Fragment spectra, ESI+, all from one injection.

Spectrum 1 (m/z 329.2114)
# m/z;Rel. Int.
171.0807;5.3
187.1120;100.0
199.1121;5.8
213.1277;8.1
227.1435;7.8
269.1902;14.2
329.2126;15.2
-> Ion formula C21H29O3+; adduct and structure open. Likely class: Prenol lipids. RT = 5.4 min.
Peaks:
- 171.0807 = C12H11O+
- 187.1120 = C13H15O+
- 199.1121 = C14H15O+
- 213.1277 = C15H17O+
- 227.1435 = C16H19O+
- 269.1902 = C19H25O+
- 329.2126 = C21H29O3+ (precursor)

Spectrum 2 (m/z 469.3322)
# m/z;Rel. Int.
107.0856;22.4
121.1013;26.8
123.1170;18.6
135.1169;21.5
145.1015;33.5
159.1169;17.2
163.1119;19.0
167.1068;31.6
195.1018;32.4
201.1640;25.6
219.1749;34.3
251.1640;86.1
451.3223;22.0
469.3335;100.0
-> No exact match. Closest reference: Asiatic Acid, CC1CCC2(C(=O)O)CCC3(C)C(=CCC4C5(C)CC(O)C(O)C(C)(CO)C5CCC43C)C2C1C ([M+H-H2O]+ 471.3469), shifted by -2.0157 (-H2). 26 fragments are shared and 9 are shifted. That gives C30H45O4+. Treat the relationship as a lead only. RT = 5.5 min.
Peaks:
- 107.0856 = C8H11+
- 123.1170 = C9H15+
- 135.1169 = C10H15+
- 145.1015 = C11H13+
- 159.1169 = C12H15+
- 163.1119 = C11H15O+
- 167.1068 = C10H15O2+
- 195.1018 = C11H15O3+
- 201.1640 = C15H21+
- 251.1640 = C15H23O3+
- 451.3223 = C30H43O3+
- 469.3335 = C30H45O4+ (precursor)

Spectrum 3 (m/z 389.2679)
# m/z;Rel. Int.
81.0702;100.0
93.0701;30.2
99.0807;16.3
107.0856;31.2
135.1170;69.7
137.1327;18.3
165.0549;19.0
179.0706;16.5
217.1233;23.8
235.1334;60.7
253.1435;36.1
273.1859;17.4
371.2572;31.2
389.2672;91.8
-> Best ion formula, uncertain: C24H37O4+. RT = 5.5 min.
Peaks:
- 81.0702 = C6H9+
- 93.0701 = C7H9+
- 99.0807 = C6H11O+
- 107.0856 = C8H11+
- 135.1170 = C10H15+
- 137.1327 = C10H17+
- 165.0549 = C9H9O3+
- 179.0706 = C10H11O3+
- 217.1233 = C14H17O2+
- 235.1334 = C14H19O3+
- 253.1435 = C14H21O4+
- 273.1859 = C18H25O2+
- 371.2572 = C24H35O3+
- 389.2672 = C24H37O4+ (precursor)

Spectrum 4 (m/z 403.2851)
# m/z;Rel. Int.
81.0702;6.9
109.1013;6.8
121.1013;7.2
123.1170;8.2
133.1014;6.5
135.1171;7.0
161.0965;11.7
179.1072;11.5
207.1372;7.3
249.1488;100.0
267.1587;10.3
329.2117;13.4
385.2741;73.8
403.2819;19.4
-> Ion formula C25H39O4+; adduct and structure open. RT = 5.6 min.
Peaks:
- 81.0702 = C6H9+
- 109.1013 = C8H13+
- 123.1170 = C9H15+
- 133.1014 = C10H13+
- 135.1171 = C10H15+
- 161.0965 = C11H13O+
- 179.1072 = C11H15O2+
- 207.1372 = C13H19O2+
- 249.1488 = C15H21O3+
- 267.1587 = C15H23O4+
- 329.2117 = C21H29O3+
- 385.2741 = C25H37O3+
- 403.2819 = C25H39O4+ (precursor)

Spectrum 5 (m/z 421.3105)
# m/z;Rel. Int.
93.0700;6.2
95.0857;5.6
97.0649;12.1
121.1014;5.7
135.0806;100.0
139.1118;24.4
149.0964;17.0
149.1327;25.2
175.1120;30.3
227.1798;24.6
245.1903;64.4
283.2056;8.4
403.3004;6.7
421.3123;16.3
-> Best ion formula, uncertain: C29H41O2+. RT = 5.6 min.
Peaks:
- 93.0700 = C7H9+
- 95.0857 = C7H11+
- 97.0649 = C6H9O+
- 135.0806 = C9H11O+
- 139.1118 = C9H15O+
- 149.0964 = C10H13O+
- 149.1327 = C11H17+
- 175.1120 = C12H15O+
- 227.1798 = C17H23+
- 245.1903 = C17H25O+
- 283.2056 = C20H27O+
- 403.3004 = C29H39O+
- 421.3123 = C29H41O2+ (precursor)

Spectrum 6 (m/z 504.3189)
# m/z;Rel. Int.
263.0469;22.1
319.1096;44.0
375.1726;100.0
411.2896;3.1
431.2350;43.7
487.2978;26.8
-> Unassigned. RT = 5.6 min

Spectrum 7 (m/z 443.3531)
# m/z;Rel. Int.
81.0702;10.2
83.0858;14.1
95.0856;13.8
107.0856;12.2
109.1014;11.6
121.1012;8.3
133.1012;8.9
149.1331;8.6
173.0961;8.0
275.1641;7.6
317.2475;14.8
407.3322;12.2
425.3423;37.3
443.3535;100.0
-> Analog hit: Deoxycholic acid | CC(CCC(=O)O)C1CCC2C3CCC4CC(O)CCC4(C)C3CC(O)C12C | [M+H-H2O]+ | delta +68.0626 | +C5H8. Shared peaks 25, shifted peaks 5. Ion formula C29H47O3+. The formula is firmer than the structure. RT = 5.6 min.
Peaks:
- 81.0702 = C6H9+
- 83.0858 = C6H11+
- 95.0856 = C7H11+
- 107.0856 = C8H11+
- 109.1014 = C8H13+
- 133.1012 = C10H13+
- 149.1331 = C11H17+
- 407.3322 = C29H43O+
- 425.3423 = C29H45O2+
- 443.3535 = C29H47O3+ (precursor)

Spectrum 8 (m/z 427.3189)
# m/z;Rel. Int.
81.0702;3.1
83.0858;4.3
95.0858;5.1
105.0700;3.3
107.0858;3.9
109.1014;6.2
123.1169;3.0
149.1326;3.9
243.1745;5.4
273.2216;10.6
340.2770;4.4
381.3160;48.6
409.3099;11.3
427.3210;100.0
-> Likely formula C28H42O3 ([M+H]+, ion C28H43O3+). RT = 5.6 min.
Peaks:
- 81.0702 = C6H9+
- 83.0858 = C6H11+
- 95.0858 = C7H11+
- 105.0700 = C8H9+
- 107.0858 = C8H11+
- 109.1014 = C8H13+
- 123.1169 = C9H15+
- 149.1326 = C11H17+
- 243.1745 = C17H23O+
- 273.2216 = C19H29O+
- 381.3160 = C27H41O+
- 409.3099 = C28H41O2+
- 427.3210 = C28H43O3+ (precursor)
Possible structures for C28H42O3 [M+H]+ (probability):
- CC1(C)CCCC2(C)C1CCC1(C)C3CCC4(C)CCC(C(=O)O)CC4C3=CC(=O)C12: 0.31
- not listed: 0.69

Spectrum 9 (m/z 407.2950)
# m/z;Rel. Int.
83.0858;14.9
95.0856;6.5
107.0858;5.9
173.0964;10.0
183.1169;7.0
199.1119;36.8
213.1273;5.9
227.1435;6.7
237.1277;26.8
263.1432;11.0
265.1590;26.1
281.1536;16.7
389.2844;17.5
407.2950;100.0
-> Ion formula C28H39O2+; adduct and structure open. RT = 5.7 min.
Peaks:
- 83.0858 = C6H11+
- 95.0856 = C7H11+
- 107.0858 = C8H11+
- 173.0964 = C12H13O+
- 183.1169 = C14H15+
- 199.1119 = C14H15O+
- 213.1273 = C15H17O+
- 227.1435 = C16H19O+
- 237.1277 = C17H17O+
- 263.1432 = C19H19O+
- 265.1590 = C19H21O+
- 281.1536 = C19H21O2+
- 389.2844 = C28H37O+
- 407.2950 = C28H39O2+ (precursor)

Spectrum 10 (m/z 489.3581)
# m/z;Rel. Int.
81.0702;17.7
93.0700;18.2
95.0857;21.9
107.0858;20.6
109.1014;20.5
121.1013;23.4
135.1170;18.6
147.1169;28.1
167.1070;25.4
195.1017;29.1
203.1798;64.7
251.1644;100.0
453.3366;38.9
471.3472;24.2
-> Ion formula C30H49O5+; adduct and structure open. RT = 5.7 min.
Peaks:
- 81.0702 = C6H9+
- 93.0700 = C7H9+
- 95.0857 = C7H11+
- 107.0858 = C8H11+
- 109.1014 = C8H13+
- 135.1170 = C10H15+
- 147.1169 = C11H15+
- 167.1070 = C10H15O2+
- 195.1017 = C11H15O3+
- 203.1798 = C15H23+
- 251.1644 = C15H23O3+
- 453.3366 = C30H45O3+
- 471.3472 = C30H47O4+

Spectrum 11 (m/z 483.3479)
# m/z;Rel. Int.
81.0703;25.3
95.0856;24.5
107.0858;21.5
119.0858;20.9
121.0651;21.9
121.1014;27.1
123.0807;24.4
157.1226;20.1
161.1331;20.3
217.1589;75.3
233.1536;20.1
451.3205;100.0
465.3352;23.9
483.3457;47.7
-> Ion formula C31H47O4+; adduct and structure open. RT = 5.7 min.
Peaks:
- 81.0703 = C6H9+
- 95.0856 = C7H11+
- 107.0858 = C8H11+
- 119.0858 = C9H11+
- 121.0651 = C8H9O+
- 123.0807 = C8H11O+
- 157.1226 = C9H17O2+
- 161.1331 = C12H17+
- 217.1589 = C15H21O+
- 233.1536 = C15H21O2+
- 451.3205 = C30H43O3+
- 465.3352 = C31H45O3+
- 483.3457 = C31H47O4+ (precursor)

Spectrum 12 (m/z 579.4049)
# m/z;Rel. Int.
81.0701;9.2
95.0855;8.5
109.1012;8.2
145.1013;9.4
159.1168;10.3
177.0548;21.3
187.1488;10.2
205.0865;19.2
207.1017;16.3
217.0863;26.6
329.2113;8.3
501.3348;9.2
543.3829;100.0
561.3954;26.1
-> Best ion formula, uncertain: C37H55O5+. RT = 5.7 min.
Peaks:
- 81.0701 = C6H9+
- 95.0855 = C7H11+
- 109.1012 = C8H13+
- 145.1013 = C11H13+
- 159.1168 = C12H15+
- 177.0548 = C10H9O3+
- 187.1488 = C14H19+
- 205.0865 = C12H13O3+
- 207.1017 = C12H15O3+
- 217.0863 = C13H13O3+
- 329.2113 = C21H29O3+
- 501.3348 = C34H45O3+
- 543.3829 = C37H51O3+
- 561.3954 = C37H53O4+

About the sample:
The study covers: Pseudomonas, Bacillus, Melon
MS platform: Q Exactive
Material: soil
Treatment: Pseudomonas 1606
Project: bacterized plants
Accession: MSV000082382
